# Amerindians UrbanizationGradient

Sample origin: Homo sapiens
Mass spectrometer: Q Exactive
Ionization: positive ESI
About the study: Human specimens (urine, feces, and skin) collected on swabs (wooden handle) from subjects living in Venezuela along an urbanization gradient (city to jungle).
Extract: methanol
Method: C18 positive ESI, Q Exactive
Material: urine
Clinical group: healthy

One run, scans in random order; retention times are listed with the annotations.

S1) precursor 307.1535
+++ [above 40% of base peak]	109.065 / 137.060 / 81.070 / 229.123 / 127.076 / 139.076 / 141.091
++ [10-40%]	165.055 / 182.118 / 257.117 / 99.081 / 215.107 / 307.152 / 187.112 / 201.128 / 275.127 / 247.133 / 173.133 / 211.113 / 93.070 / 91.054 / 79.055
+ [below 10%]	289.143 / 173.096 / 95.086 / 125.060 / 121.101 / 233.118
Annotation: The ion is C17H23O5+. It comes off at 4.0 min.
Peaks:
79.055: C6H7+
81.070: C6H9+
91.054: C7H7+
93.070: C7H9+
95.086: C7H11+
99.081: C6H11O+
109.065: C7H9O+
121.101: C9H13+
125.060: C7H9O2+
127.076: C7H11O2+
137.060: C8H9O2+
139.076: C8H11O2+
141.091: C8H13O2+
165.055: C9H9O3+
173.096: C12H13O+
173.133: C13H17+
187.112: C13H15O+
201.128: C14H17O+
211.113: C15H15O+ (loss of C2H8O4)
215.107: C14H15O2+ (loss of C3H8O3)
229.123: C15H17O2+ (loss of C2H6O3)
233.118: C14H17O3+ (loss of C3H6O2)
247.133: C15H19O3+ (loss of C2H4O2)
257.117: C16H17O3+ (loss of CH6O2)
275.127: C16H19O4+ (loss of CH4O)
289.143: C17H21O4+ (loss of H2O)
307.152: C17H23O5+ (precursor)

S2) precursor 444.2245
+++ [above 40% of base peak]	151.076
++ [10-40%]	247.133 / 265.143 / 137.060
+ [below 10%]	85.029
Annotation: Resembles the [M+NH4]+ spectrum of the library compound (COc1c(CCC(=O)O)cccc1OC1OC(CO)C(O)C(O)C1O, m/z 376.1602); the precursor differs by +C5H8. Ion C21H34NO9+, neutral C21H30O9. The link is tentative. It comes off at 2.9 min.
Peaks:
85.029: C4H5O2+
137.060: C8H9O2+
151.076: C9H11O2+
247.133: C15H19O3+
265.143: C15H21O4+

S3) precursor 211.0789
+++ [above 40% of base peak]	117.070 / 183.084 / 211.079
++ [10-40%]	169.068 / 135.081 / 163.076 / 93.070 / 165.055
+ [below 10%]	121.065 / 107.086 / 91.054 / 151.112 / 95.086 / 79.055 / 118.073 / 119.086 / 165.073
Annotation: The ion is C11H15O2S+. It comes off at 3.2 min.
Peaks:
79.055: C6H7+
91.054: C7H7+
93.070: C7H9+
95.086: C7H11+
107.086: C8H11+
117.070: C9H9+ (loss of C2H6O2S)
119.086: C9H11+ (loss of C2H4O2S)
121.065: C8H9O+ (loss of C3H6OS)
135.081: C9H11O+ (loss of C2H4OS)
151.112: C10H15O+ (loss of COS)
163.076: C10H11O2+ (loss of CH4S)
165.073: C10H13S+ (loss of CH2O2)
169.068: C9H13OS+ (loss of C2H2O)
183.084: C10H15OS+ (loss of CO)
211.079: C11H15O2S+ (precursor)

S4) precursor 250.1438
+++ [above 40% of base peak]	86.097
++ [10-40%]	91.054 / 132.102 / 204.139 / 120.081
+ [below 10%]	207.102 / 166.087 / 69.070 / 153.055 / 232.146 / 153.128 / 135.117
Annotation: The ion is C14H20NO3+. It comes off at 3.5 min.
Peaks:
69.070: C5H9+
86.097: C5H12N+
91.054: C7H7+
120.081: C8H10N+
132.102: C6H14NO2+
135.117: C10H15+
153.055: C8H9O3+ (loss of C6H11N)
153.128: C10H17O+ (loss of C4H3NO2)
166.087: C9H12NO2+ (loss of C5H8O)
204.139: C13H18NO+ (loss of CH2O2)
207.102: C12H15O3+ (loss of C2H5N)

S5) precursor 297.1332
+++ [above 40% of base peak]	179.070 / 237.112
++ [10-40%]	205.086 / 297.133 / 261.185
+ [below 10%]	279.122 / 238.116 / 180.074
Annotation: C15H21O6+; most likely C15H20O6 as [M+H]+. No structure assigned. It comes off at 3.7 min.
Peaks:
179.070: C10H11O3+
205.086: C12H13O3+ (loss of C3H8O3)
237.112: C13H17O4+ (loss of C2H4O2)
279.122: C15H19O5+ (loss of H2O)
297.133: C15H21O6+ (precursor)

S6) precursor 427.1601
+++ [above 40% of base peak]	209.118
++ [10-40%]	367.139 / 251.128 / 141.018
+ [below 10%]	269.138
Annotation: The ion is C20H27O10+. It comes off at 3.9 min.
Peaks:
141.018: C6H5O4+
209.118: C12H17O3+
251.128: C14H19O4+
269.138: C14H21O5+
367.139: C18H23O8+ (loss of C2H4O2)

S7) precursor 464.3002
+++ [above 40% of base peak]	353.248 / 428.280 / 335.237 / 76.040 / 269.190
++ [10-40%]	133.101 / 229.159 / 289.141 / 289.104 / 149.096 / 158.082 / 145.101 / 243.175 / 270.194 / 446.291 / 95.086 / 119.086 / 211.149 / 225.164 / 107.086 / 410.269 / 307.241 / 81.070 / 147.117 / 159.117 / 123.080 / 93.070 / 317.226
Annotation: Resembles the [M+H-H2O]+ spectrum of glycocholic acid (CC(CCC(=O)NCC(=O)O)C1CCC2C3C(O)CC4CC(O)CCC4(C)C3CC(O)C12C, m/z 448.3057); the precursor differs by +O. That gives C26H42NO6+. The formula is firmer than the structure. It comes off at 3.6 min.
Peaks:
76.040: C2H6NO2+
81.070: C6H9+
93.070: C7H9+
95.086: C7H11+
107.086: C8H11+
119.086: C9H11+
123.080: C8H11O+
133.101: C10H13+
145.101: C11H13+
147.117: C11H15+
149.096: C10H13O+
158.082: C7H12NO3+
159.117: C12H15+
211.149: C16H19+
225.164: C17H21+
229.159: C16H21O+
243.175: C17H23O+
335.237: C24H31O+
353.248: C24H33O2+
428.280: C26H38NO4+ (loss of 2 H2O)
446.291: C26H40NO5+ (loss of H2O)

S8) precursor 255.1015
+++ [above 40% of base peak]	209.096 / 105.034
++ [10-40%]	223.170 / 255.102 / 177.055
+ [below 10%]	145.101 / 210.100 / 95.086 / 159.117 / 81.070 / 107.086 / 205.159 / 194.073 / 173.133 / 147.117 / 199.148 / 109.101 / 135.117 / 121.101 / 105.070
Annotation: The ion is C16H15O3+. Likely class: Benzene and substituted derivatives. It comes off at 4.0 min.
Peaks:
81.070: C6H9+
105.034: C7H5O+
105.070: C8H9+
107.086: C8H11+
177.055: C10H9O3+ (loss of C6H6)
209.096: C15H13O+ (loss of CH2O2)
255.102: C16H15O3+ (precursor)

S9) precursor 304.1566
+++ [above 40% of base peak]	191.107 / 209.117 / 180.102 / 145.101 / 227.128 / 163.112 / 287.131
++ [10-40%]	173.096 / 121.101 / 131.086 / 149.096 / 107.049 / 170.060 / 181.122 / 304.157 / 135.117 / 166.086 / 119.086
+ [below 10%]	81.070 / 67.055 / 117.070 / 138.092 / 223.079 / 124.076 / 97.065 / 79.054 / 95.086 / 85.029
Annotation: The ion is C14H26NO4S+. It comes off at 2.7 min.
Peaks:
67.055: C5H7+
79.054: C6H7+
81.070: C6H9+
85.029: C4H5O2+
95.086: C7H11+
97.065: C6H9O+
107.049: C7H7O+
117.070: C9H9+
119.086: C9H11+
121.101: C9H13+
131.086: C10H11+
135.117: C10H15+
145.101: C11H13+
149.096: C10H13O+
163.112: C11H15O+
166.086: C9H12NO2+
173.096: C12H13O+
180.102: C10H14NO2+
181.122: C11H17O2+
191.107: C12H15O2+
209.117: C12H17O3+ (loss of C2H9NOS)
223.079: C12H15O2S+ (loss of C2H11NO2)
227.128: C12H19O4+ (loss of C2H7NS)
287.131: C14H23O4S+ (loss of NH3)
304.157: C14H26NO4S+ (precursor)

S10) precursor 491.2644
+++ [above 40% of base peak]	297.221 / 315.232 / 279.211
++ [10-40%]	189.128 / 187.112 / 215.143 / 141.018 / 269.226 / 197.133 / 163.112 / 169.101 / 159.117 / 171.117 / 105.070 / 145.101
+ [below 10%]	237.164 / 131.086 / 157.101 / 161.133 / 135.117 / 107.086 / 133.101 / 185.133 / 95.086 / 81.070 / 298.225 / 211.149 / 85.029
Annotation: The ion is C27H39O8+. It comes off at 2.9 min.
Peaks:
81.070: C6H9+
85.029: C4H5O2+
95.086: C7H11+
105.070: C8H9+
107.086: C8H11+
131.086: C10H11+
133.101: C10H13+
135.117: C10H15+
141.018: C6H5O4+
145.101: C11H13+
157.101: C12H13+
159.117: C12H15+
161.133: C12H17+
163.112: C11H15O+
169.101: C13H13+
171.117: C13H15+
185.133: C14H17+
187.112: C13H15O+
189.128: C13H17O+
197.133: C15H17+
211.149: C16H19+
215.143: C15H19O+
237.164: C18H21+
269.226: C20H29+
279.211: C21H27+
297.221: C21H29O+
315.232: C21H31O2+

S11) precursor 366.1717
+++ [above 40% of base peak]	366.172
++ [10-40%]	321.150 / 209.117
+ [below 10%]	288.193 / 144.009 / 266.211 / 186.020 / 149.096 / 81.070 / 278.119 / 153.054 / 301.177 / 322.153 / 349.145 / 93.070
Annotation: The ion is C17H29NNaO4S+. This ion alone may not settle the call. It comes off at 4.0 min.
Peaks:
81.070: C6H9+
93.070: C7H9+
144.009: C3H7NNaO2S+
149.096: C10H13O+
153.054: C8H9O3+
186.020: C5H9NNaO3S+
209.117: C12H17O3+
266.211: C16H28NO2+ (loss of CHNaO2S)
278.119: C13H21NNaO2S+ (loss of C4H8O2)
288.193: C16H27NNaO2+ (loss of CH2O2S)
301.177: C17H26NaO3+ (loss of H3NOS)
321.150: C16H26NaO3S+ (loss of CH3NO)
349.145: C17H26NaO4S+ (loss of NH3)
366.172: C17H29NNaO4S+ (precursor)

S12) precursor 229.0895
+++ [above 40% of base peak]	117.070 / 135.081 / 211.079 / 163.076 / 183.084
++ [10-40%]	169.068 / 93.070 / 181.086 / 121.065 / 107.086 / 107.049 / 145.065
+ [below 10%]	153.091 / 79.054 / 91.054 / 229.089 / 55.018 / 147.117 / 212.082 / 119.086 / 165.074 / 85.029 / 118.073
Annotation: The ion is C11H17O3S+. It comes off at 3.2 min.
Peaks:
55.018: C3H3O+
79.054: C6H7+
85.029: C4H5O2+
91.054: C7H7+
93.070: C7H9+
107.049: C7H7O+
107.086: C8H11+
117.070: C9H9+
119.086: C9H11+
121.065: C8H9O+
135.081: C9H11O+ (loss of C2H6O2S)
145.065: C10H9O+ (loss of CH8O2S)
147.117: C11H15+ (loss of H2O3S)
153.091: C9H13O2+ (loss of C2H4OS)
163.076: C10H11O2+ (loss of CH6OS)
165.074: C10H13S+ (loss of CH2O2 + H2O)
169.068: C9H13OS+ (loss of C2H4O2)
181.086: C10H13O3+ (loss of CH4S)
183.084: C10H15OS+ (loss of CH2O2)
211.079: C11H15O2S+ (loss of H2O)
229.089: C11H17O3S+ (precursor)

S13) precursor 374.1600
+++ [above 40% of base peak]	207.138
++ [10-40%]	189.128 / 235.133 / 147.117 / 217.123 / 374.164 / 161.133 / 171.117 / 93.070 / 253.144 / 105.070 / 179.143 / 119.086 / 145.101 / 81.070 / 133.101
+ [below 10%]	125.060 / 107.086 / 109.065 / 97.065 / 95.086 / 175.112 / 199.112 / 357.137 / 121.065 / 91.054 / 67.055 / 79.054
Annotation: Level 4: C20H24NO6+. It comes off at 2.8 min.
Peaks:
67.055: C5H7+
79.054: C6H7+
81.070: C6H9+
91.054: C7H7+
93.070: C7H9+
95.086: C7H11+
97.065: C6H9O+
105.070: C8H9+
107.086: C8H11+
109.065: C7H9O+
119.086: C9H11+
121.065: C8H9O+
125.060: C7H9O2+
133.101: C10H13+
145.101: C11H13+
147.117: C11H15+
161.133: C12H17+
171.117: C13H15+
175.112: C12H15O+
179.143: C12H19O+
189.128: C13H17O+
199.112: C14H15O+
207.138: C13H19O2+
217.123: C14H17O2+
235.133: C14H19O3+
253.144: C14H21O4+
374.164: C20H24NO6+ (precursor)

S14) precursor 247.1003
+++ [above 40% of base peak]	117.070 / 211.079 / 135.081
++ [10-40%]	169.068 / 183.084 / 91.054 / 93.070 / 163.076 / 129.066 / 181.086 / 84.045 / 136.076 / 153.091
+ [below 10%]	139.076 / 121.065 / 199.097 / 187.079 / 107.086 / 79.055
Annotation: C11H19O4S+; most likely C11H18O4S as [M+H]+. No structure assigned. It comes off at 3.2 min.
Peaks:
79.055: C6H7+
91.054: C7H7+
93.070: C7H9+
107.086: C8H11+
117.070: C9H9+
121.065: C8H9O+
135.081: C9H11O+
139.076: C8H11O2+
153.091: C9H13O2+ (loss of C2H6O2S)
163.076: C10H11O2+ (loss of CH8O2S)
169.068: C9H13OS+ (loss of C2H6O3)
181.086: C10H13O3+ (loss of CH6OS)
183.084: C10H15OS+ (loss of CH2O2 + H2O)
187.079: C9H15O2S+ (loss of C2H4O2)
199.097: C10H15O4+ (loss of CH4S)
211.079: C11H15O2S+ (loss of 2 H2O)

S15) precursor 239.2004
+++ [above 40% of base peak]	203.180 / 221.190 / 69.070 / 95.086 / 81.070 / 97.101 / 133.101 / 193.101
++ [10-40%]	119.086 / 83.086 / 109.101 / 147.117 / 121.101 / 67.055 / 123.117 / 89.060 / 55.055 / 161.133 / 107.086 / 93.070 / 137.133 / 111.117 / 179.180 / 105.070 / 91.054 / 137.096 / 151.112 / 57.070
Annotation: The ion is C15H27O2+. It comes off at 4.1 min.
Peaks:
55.055: C4H7+
57.070: C4H9+
67.055: C5H7+
69.070: C5H9+
81.070: C6H9+
83.086: C6H11+
91.054: C7H7+
93.070: C7H9+
95.086: C7H11+
97.101: C7H13+
105.070: C8H9+
107.086: C8H11+
109.101: C8H13+
111.117: C8H15+
119.086: C9H11+
121.101: C9H13+
123.117: C9H15+
137.096: C9H13O+
137.133: C10H17+
151.112: C10H15O+ (loss of C5H12O)
161.133: C12H17+ (loss of C3H10O2)
179.180: C13H23+ (loss of C2H4O2)
203.180: C15H23+ (loss of 2 H2O)
221.190: C15H25O+ (loss of H2O)

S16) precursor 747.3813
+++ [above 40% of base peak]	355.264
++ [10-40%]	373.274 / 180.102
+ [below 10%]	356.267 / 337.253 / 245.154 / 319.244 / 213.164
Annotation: C36H59O16+; most likely C36H58O16 as [M+H]+. No structure assigned. It comes off at 3.6 min.
Candidates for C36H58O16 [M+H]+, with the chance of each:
CC(CCC(=O)O)C1CCC2C3C(O)CC4CC(OC5OC(C(=O)O)C(OC6OC(CO)C(O)C(O)C6O)C(O)C5O)CCC4(C)C3CC(O)C12C (in silico) (0.09)
CC(CCC(=O)O)C1CCC2C3C(O)CC4CC(OC5OC(C(=O)O)C(O)C(OC6OC(CO)C(O)C(O)C6O)C5O)CCC4(C)C3CC(O)C12C (in silico) (0.07)
none of these (0.84)
Peaks:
213.164: C16H21+
245.154: C16H21O2+
319.244: C24H31+
337.253: C24H33O+
355.264: C24H35O2+
373.274: C24H37O3+

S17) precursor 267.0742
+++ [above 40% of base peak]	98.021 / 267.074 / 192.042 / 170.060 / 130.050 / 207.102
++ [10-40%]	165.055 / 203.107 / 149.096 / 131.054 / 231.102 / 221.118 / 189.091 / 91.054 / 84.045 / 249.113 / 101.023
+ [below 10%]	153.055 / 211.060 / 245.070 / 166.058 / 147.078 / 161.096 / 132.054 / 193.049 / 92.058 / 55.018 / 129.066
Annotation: C13H12N2NaO3+; most likely C13H12N2O3 as [M+Na]+. No structure assigned. It comes off at 2.7 min.
Candidates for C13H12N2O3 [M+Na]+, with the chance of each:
Indolyl-3-acryloylglycine, O=C(O)CNC(=O)C=Cc1c[nH]c2ccccc12 (0.18)
2-[3-(1H-indol-2-yl)prop-2-enoylamino]acetic acid, O=C(O)CNC(=O)C=Cc1cc2ccccc2[nH]1 (0.18)
none of these (0.64)
Peaks:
55.018: C3H3O+
84.045: C4H6NO+
91.054: C7H7+
98.021: C2H5NNaO2+
101.023: C4H5O3+
129.066: C5H9N2O2+
130.050: C5H8NO3+
153.055: C8H9O3+
165.055: C9H9O3+
170.060: C11H8NO+ (loss of C2H4NNaO2)
192.042: C11H7NNaO+ (loss of C2H5NO2)
267.074: C13H12N2NaO3+ (precursor)

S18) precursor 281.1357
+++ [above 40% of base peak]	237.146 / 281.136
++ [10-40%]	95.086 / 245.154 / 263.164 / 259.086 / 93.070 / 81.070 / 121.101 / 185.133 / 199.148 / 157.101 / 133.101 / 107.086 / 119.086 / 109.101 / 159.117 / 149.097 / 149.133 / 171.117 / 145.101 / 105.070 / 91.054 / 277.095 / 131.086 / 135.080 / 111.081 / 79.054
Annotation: C13H22NaO5+; most likely C13H22O5 as [M+Na]+. No structure assigned. It comes off at 3.2 min.
Peaks:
79.054: C6H7+
81.070: C6H9+
91.054: C7H7+
93.070: C7H9+
95.086: C7H11+
105.070: C8H9+
107.086: C8H11+
109.101: C8H13+
111.081: C7H11O+
119.086: C9H11+
121.101: C9H13+
131.086: C10H11+
133.101: C10H13+
135.080: C9H11O+
145.101: C11H13+
149.097: C10H13O+
149.133: C11H17+
157.101: C12H13+
159.117: C12H15+
237.146: C12H22NaO3+ (loss of CO2)
281.136: C13H22NaO5+ (precursor)

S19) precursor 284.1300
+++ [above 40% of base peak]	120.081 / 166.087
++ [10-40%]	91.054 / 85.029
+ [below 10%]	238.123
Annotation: O=C(Cc1ccccc1)NC(Cc1ccccc1)C(=O)O; C17H17NO3, [M+H]+. No standard was run. It comes off at 3.8 min.
Candidates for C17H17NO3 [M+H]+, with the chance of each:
O=C(Cc1ccccc1)NC(Cc1ccccc1)C(=O)O (0.92)
none of these (0.08)
Peaks:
85.029: C4H5O2+
91.054: C7H7+ benzyl/tropylium
120.081: C8H10N+ phenylalanine immonium
166.087: C9H12NO2+ (piece *NC(Cc1ccccc1)C(=O)O)
238.123: C16H16NO+ (loss of CH2O2)

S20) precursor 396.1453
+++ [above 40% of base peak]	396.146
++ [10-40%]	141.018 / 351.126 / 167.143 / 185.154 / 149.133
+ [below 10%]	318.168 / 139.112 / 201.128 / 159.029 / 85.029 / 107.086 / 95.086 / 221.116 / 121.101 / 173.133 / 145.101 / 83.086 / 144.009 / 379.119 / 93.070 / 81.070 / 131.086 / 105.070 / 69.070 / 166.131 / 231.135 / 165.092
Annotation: The ion is C17H27NNaO6S+. This ion alone may not settle the call. It comes off at 2.9 min.
Peaks:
69.070: C5H9+
81.070: C6H9+
83.086: C6H11+
85.029: C4H5O2+
93.070: C7H9+
95.086: C7H11+
105.070: C8H9+
107.086: C8H11+
121.101: C9H13+
131.086: C10H11+
139.112: C9H15O+
141.018: C6H5O4+
145.101: C11H13+
149.133: C11H17+
159.029: C6H7O5+
165.092: C10H13O2+
167.143: C11H19O+
173.133: C13H17+
185.154: C11H21O2+
201.128: C14H17O+
221.116: C11H18NaO3+
231.135: C13H20NaO2+
318.168: C16H25NNaO4+ (loss of CH2O2S)
351.126: C16H24NaO5S+ (loss of CH3NO)
379.119: C17H24NaO6S+ (loss of NH3)
396.146: C17H27NNaO6S+ (precursor)
